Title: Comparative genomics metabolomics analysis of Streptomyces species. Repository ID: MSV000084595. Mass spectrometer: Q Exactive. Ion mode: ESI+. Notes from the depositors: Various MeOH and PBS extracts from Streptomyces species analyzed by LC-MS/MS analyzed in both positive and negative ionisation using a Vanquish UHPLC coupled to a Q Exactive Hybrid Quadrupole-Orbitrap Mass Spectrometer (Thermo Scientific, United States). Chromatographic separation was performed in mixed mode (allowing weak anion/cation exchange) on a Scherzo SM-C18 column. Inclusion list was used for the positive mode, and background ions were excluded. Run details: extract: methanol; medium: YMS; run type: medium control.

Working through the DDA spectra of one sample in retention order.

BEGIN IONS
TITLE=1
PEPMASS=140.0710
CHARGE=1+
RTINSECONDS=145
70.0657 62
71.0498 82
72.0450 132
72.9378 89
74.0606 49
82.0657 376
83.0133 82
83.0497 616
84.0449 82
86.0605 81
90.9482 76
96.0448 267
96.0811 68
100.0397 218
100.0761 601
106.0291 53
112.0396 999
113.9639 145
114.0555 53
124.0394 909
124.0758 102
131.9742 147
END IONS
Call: Composition C7H10NO2+; not identified further. Confidence 0.99.
Annotated peaks: m/z 70.0657 C4H8N+ (loss of C3H2O2) | m/z 71.0498 C4H7O+ (loss of C3H3NO) | m/z 72.0450 C3H6NO+ (loss of C4H4O) | m/z 74.0606 C3H8NO+ (loss of C4H2O) | m/z 82.0657 C5H8N+ (loss of C2H2O2) | m/z 83.0133 C4H3O2+ (loss of C3H7N) | m/z 83.0497 C5H7O+ (loss of C2H3NO) | m/z 84.0449 C4H6NO+ (loss of C3H4O) | m/z 86.0605 C4H8NO+ (loss of C3H2O) | m/z 96.0448 C5H6NO+ (loss of C2H4O) | m/z 96.0811 C6H10N+ (loss of CO2) | m/z 100.0397 C4H6NO2+ (loss of C3H4) | m/z 106.0291 C6H4NO+ (loss of CH6O) | m/z 112.0396 C5H6NO2+ (loss of C2H4) | m/z 114.0555 C5H8NO2+ (loss of C2H2) | m/z 124.0394 C6H6NO2+ (loss of CH4)

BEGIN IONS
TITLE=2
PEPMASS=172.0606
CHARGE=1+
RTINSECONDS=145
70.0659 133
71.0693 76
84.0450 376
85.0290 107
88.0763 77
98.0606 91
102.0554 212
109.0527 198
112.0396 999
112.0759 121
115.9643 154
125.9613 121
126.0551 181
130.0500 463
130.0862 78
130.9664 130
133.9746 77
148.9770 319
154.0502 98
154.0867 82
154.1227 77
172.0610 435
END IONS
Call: Composition C7H10NO4+; not identified further. Confidence 1.00.
Annotated peaks: m/z 70.0659 C4H8N+ | m/z 84.0450 C4H6NO+ (loss of C3H4O3) | m/z 85.0290 C4H5O2+ (loss of C3H5NO2) | m/z 88.0763 C4H10NO+ (loss of C3O3) | m/z 98.0606 C5H8NO+ (loss of C2H2O3) | m/z 102.0554 C4H8NO2+ (loss of C3H2O2) | m/z 109.0527 C6H7NO+• | m/z 112.0396 C5H6NO2+ (loss of C2H4O2) | m/z 126.0551 C6H8NO2+ (loss of CH2O2) | m/z 130.0500 C5H8NO3+ (loss of C2H2O) | m/z 154.0502 C7H8NO3+ (loss of H2O) | m/z 172.0610 C7H10NO4+ precursor

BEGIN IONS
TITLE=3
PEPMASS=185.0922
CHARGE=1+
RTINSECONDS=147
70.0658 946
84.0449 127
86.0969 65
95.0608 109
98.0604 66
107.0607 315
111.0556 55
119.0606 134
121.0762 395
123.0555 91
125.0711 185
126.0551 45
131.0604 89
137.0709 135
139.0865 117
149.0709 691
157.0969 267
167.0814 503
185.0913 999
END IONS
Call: Likely formula C8H12N2O3 ([M+H]+, ion C8H13N2O3+). Confidence 0.91.
Annotated peaks: m/z 70.0658 C4H8N+ | m/z 84.0449 C4H6NO+ | m/z 86.0969 C5H12N+ (loss of C3HNO3) | m/z 95.0608 C5H7N2+ (loss of C3H6O3) | m/z 98.0604 C5H8NO+ (loss of C3H5NO2) | m/z 107.0607 C6H7N2+ (loss of C2H6O3) | m/z 111.0556 C5H7N2O+ (loss of C3H6O2) | m/z 119.0606 C7H7N2+ (loss of CH6O3) | m/z 121.0762 C7H9N2+ (loss of CH2O2 + H2O) | m/z 123.0555 C6H7N2O+ (loss of C2H6O2) | m/z 125.0711 C6H9N2O+ (loss of C2H4O2) | m/z 126.0551 C6H8NO2+ (loss of C2H5NO) | m/z 131.0604 C8H7N2+ (loss of 3 H2O) | m/z 137.0709 C7H9N2O+ (loss of CH4O2) | m/z 139.0865 C7H11N2O+ (loss of CH2O2) | m/z 149.0709 C8H9N2O+ (loss of 2 H2O) | m/z 157.0969 C7H13N2O2+ (loss of CO) | m/z 167.0814 C8H11N2O2+ (loss of H2O) | m/z 185.0913 C8H13N2O3+ precursor
Ranked candidates for C8H12N2O3 [M+H]+: 4-pyrazin-2-ylbutane-1,2,3-triol, OCC(O)C(O)Cc1cnccn1 (18%) | 3-[3-(hydroxymethyl)pyrazin-2-yl]propane-1,2-diol, OCc1nccnc1CC(O)CO (18%) | other (64%)

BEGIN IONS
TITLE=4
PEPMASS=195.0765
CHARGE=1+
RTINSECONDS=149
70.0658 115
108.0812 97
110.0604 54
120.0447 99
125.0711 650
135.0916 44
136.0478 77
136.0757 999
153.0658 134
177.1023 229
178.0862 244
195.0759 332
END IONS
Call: Likely formula C9H10N2O3 ([M+H]+, ion C9H11N2O3+). Confidence 0.85.
Annotated peaks: m/z 70.0658 C4H8N+ | m/z 108.0812 C7H10N+ (loss of C2HNO3) | m/z 110.0604 C6H8NO+ (loss of C3H3NO2) | m/z 120.0447 C7H6NO+ (loss of C2H5NO2) | m/z 125.0711 C6H9N2O+ (loss of C3H2O2) | m/z 136.0757 C8H10NO+ (loss of CHNO2) | m/z 153.0658 C7H9N2O2+ (loss of C2H2O) | m/z 195.0759 C9H11N2O3+ precursor
Ranked candidates for C9H10N2O3 [M+H]+: 4-Aminohippuric acid, Nc1ccc(C(=O)NCC(=O)O)cc1 (27%) | other (73%)

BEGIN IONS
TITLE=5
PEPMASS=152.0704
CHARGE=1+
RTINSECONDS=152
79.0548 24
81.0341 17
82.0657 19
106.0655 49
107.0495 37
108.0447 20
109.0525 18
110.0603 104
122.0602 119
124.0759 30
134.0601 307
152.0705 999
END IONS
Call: Composition C8H10NO2+; not identified further. Confidence 1.00.
Annotated peaks: m/z 79.0548 C6H7+ (loss of C2H3NO2) | m/z 81.0341 C5H5O+ (loss of C3H5NO) | m/z 82.0657 C5H8N+ (loss of C3H2O2) | m/z 106.0655 C7H8N+ (loss of CH2O2) | m/z 107.0495 C7H7O+ (loss of CH3NO) | m/z 108.0447 C6H6NO+ (loss of C2H4O) | m/z 110.0603 C6H8NO+ (loss of C2H2O) | m/z 122.0602 C7H8NO+ (loss of CH2O) | m/z 124.0759 C7H10NO+ (loss of CO) | m/z 134.0601 C8H8NO+ (loss of H2O) | m/z 152.0705 C8H10NO2+ precursor

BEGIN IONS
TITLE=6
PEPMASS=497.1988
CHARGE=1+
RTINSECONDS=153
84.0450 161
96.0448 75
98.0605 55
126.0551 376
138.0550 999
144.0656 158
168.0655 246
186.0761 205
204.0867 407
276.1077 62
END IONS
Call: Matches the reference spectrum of (NAG)(NAM)-None. Formula C19H32N2O13, ion [M+H]+, structure CC(=O)NC1C(OC2C(CO)OC(O)C(NC(C)=O)C2OC(C)C(=O)O)OC(CO)C(O)C1O. Class: Organic oxygen compounds > Organooxygen compounds.
Annotated peaks: m/z 84.0450 C4H6NO+ | m/z 98.0605 C5H8NO+ | m/z 126.0551 C6H8NO2+ | m/z 138.0550 C7H8NO2+ | m/z 144.0656 C6H10NO3+ | m/z 168.0655 C8H10NO3+ | m/z 186.0761 C8H12NO4+ | m/z 204.0867 C8H14NO5+ HexNAc oxonium | m/z 276.1077 C11H18NO7+ (piece *C1C(CO)OC(O)C(NC(C)=O)C1OC(C)C(=O)O)

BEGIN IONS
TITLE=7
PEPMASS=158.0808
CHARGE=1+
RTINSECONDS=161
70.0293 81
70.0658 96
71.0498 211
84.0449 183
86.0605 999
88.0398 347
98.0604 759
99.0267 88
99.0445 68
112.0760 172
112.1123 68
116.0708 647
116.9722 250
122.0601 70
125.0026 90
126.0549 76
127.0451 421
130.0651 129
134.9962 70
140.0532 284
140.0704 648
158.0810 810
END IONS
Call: Composition C7H12NO3+; not identified further. Confidence 0.99.
Annotated peaks: m/z 70.0293 C3H4NO+ (loss of C4H8O2) | m/z 70.0658 C4H8N+ (loss of C3H4O3) | m/z 71.0498 C4H7O+ (loss of C3H5NO2) | m/z 84.0449 C4H6NO+ (loss of C3H6O2) | m/z 86.0605 C4H8NO+ (loss of C3H4O2) | m/z 88.0398 C3H6NO2+ (loss of C4H6O) | m/z 98.0604 C5H8NO+ (loss of C2H4O2) | m/z 99.0445 C5H7O2+ (loss of C2H5NO) | m/z 112.0760 C6H10NO+ (loss of CH2O2) | m/z 116.0708 C5H10NO2+ (loss of C2H2O) | m/z 122.0601 C7H8NO+ (loss of 2 H2O) | m/z 126.0549 C6H8NO2+ (loss of CH4O) | m/z 140.0704 C7H10NO2+ (loss of H2O) | m/z 158.0810 C7H12NO3+ precursor

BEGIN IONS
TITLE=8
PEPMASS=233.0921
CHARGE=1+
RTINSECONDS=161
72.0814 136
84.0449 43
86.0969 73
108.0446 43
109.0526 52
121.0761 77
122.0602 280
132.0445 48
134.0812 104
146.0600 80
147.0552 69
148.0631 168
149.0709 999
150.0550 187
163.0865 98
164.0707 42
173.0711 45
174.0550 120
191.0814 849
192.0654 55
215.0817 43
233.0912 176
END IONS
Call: Composition C12H13N2O3+; not identified further. Confidence 0.97.
Annotated peaks: m/z 84.0449 C4H6NO+ | m/z 108.0446 C6H6NO+ | m/z 121.0761 C7H9N2+ | m/z 122.0602 C7H8NO+ | m/z 132.0445 C8H6NO+ | m/z 146.0600 C9H8NO+ (loss of C3H5NO2) | m/z 147.0552 C8H7N2O+ (loss of C4H6O2) | m/z 148.0631 C8H8N2O+• | m/z 149.0709 C8H9N2O+ (loss of C4H4O2) | m/z 150.0550 C8H8NO2+ (loss of C4H5NO) | m/z 163.0865 C9H11N2O+ (loss of C3H2O2) | m/z 164.0707 C9H10NO2+ (loss of C3H3NO) | m/z 173.0711 C10H9N2O+ (loss of C2H4O2) | m/z 174.0550 C10H8NO2+ (loss of C2H5NO) | m/z 191.0814 C10H11N2O2+ (loss of C2H2O) | m/z 192.0654 C10H10NO3+ (loss of C2H3N) | m/z 215.0817 C12H11N2O2+ (loss of H2O) | m/z 233.0912 C12H13N2O3+ precursor
